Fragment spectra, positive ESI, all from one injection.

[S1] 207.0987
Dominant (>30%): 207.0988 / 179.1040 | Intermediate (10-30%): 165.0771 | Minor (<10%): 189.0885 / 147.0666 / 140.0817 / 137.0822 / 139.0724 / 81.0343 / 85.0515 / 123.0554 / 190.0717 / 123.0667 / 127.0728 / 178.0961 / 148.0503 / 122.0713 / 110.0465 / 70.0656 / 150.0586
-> Ion C8H11N6O+, likely [M+H]+ of C8H10N6O; structure open. Estimated probability 0.93. RT = 1.9 min.
Annotated peaks: 123.0554 C6H7N2O+ (C2H4N4 lost); 123.0667 C5H7N4+ (C3H4N2O lost); 137.0822 C6H9N4+ (C2H2N2O lost); 140.0817 C6H10N3O+ (C2HN3 lost); 147.0666 C7H7N4+ (CH4N2O lost); 165.0771 C7H9N4O+ (CH2N2 lost); 179.1040 C7H11N6+ (CO lost); 189.0885 C8H9N6+ (H2O lost); 207.0988 C8H11N6O+ (precursor)

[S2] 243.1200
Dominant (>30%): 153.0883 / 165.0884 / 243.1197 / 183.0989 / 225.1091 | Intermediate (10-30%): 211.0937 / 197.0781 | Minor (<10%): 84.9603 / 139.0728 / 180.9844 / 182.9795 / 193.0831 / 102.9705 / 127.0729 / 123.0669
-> Ion C8H15N6O3+; neutral C8H14N6O3, RDBE 5; structure open. RT = 1.9 min.
Annotated peaks: 165.0884 C6H9N6+ (C2H6O3 lost); 183.0989 C6H11N6O+ (C2H4O2 lost); 197.0781 C6H9N6O2+ (C2H6O lost); 211.0937 C7H11N6O2+ (CH4O lost); 225.1091 C8H13N6O2+ (H2O lost); 243.1197 C8H15N6O3+ (precursor)

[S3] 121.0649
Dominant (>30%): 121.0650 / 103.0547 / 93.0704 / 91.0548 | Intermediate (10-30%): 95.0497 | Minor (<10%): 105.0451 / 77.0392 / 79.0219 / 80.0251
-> The ion is C8H9O+. Estimated probability 1.00. RT = 2.0 min.
Annotated peaks: 91.0548 C7H7+ (CH2O lost); 93.0704 C7H9+ (CO lost); 95.0497 C6H7O+ (C2H2 lost); 103.0547 C8H7+ (H2O lost); 121.0650 C8H9O+ (precursor)

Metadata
Organisms in the study include: Fungi, Bacteria, Eukaryota
Preparation in this study: Sediment extracts analysed by UHPLC coupled to Q Exactive Orbitrap mass spectrometer.
Method: UHPLC Q Exactive Orbitrap
Material: ocean sediment
Project: Ocean Sediments
Repository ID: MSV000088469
